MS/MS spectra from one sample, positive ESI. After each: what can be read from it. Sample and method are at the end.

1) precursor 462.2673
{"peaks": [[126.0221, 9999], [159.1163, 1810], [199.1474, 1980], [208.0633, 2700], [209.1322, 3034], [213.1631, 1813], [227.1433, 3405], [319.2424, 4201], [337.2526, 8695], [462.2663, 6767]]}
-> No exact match. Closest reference: Taurodeoxycholic acid, CC(CCC(=O)NCCS(=O)(=O)O)C1CCC2C3CCC4CC(O)CCC4(C)C3CC(O)C12C ([M+H-2H2O]+ 464.2829), shifted by -2.0157 (-H2). That gives C26H40NO4S+. Treat the relationship as a lead only. It comes off at 4.2 min.
Peak assignments: 462.2663 C26H40NO4S+ precursor | 337.2526 C24H33O+ | 319.2424 C24H31+ | 227.1433 C16H19O+ | 209.1322 C16H17+ | 208.0633 C7H14NO4S+ | 159.1163 C12H15+ | 126.0221 C2H8NO3S+

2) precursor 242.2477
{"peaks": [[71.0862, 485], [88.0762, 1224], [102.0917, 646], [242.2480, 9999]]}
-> C15H32NO+; most likely C15H31NO as [M+H]+. No structure assigned. It comes off at 7.1 min.
Peak assignments: 242.2480 C15H32NO+ precursor | 102.0917 C5H12NO+ | 88.0762 C4H10NO+ | 71.0862 C5H11+

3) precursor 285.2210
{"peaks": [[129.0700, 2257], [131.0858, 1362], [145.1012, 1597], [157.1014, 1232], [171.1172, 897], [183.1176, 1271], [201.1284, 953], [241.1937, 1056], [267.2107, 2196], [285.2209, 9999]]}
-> Ion formula C20H29O+; adduct and structure open. It comes off at 6.6 min.
Peak assignments: 285.2209 C20H29O+ precursor | 267.2107 C20H27+ (loss of H2O) | 201.1284 C14H17O+ (loss of C6H12) | 183.1176 C14H15+ | 171.1172 C13H15+ | 157.1014 C12H13+ | 145.1012 C11H13+ | 131.0858 C10H11+ | 129.0700 C10H9+

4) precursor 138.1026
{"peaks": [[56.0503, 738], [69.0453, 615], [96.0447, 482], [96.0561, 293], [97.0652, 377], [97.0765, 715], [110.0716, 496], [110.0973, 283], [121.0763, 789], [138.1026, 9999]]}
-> Ion formula C7H12N3+; adduct and structure open. It comes off at 11.7 min.
Peak assignments: 138.1026 C7H12N3+ precursor | 121.0763 C7H9N2+ (loss of NH3) | 110.0716 C5H8N3+ (loss of C2H4) | 97.0765 C5H9N2+ (loss of C2H3N) | 96.0561 C4H6N3+ (loss of C3H6) | 69.0453 C3H5N2+ (loss of C4H7N) | 56.0503 C3H6N+ (loss of C4H6N2)

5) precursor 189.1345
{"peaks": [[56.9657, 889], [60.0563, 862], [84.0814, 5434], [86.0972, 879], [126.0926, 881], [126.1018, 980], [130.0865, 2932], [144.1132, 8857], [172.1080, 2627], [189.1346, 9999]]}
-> Ion formula C7H17N4O2+; adduct and structure open. Class: Carboxylic acids and derivatives. It comes off at 0.4 min.
Peak assignments: 189.1346 C7H17N4O2+ precursor | 172.1080 C7H14N3O2+ (loss of NH3) | 144.1132 C6H14N3O+ (loss of CH3NO) | 130.0865 C6H12NO2+ (loss of CH5N3) | 126.1018 C6H12N3+ (loss of CH5NO2) | 86.0972 C5H12N+ | 84.0814 C5H10N+

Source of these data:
Sample origin: Rattus norvegicus
Mass spectrometer: Q Exactive
Time: time point 4
Extract: methanol-water methanol-water (4:1)
Latitude and longitude as deposited: 42.06 N, 87.67 W
Treatment: control diet
Sleep: ad libitum
Strain: Sprague Dawley
Method: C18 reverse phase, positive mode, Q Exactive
Material: blood plasma
Data set: ONR Primary - Stool and Plasma
MassIVE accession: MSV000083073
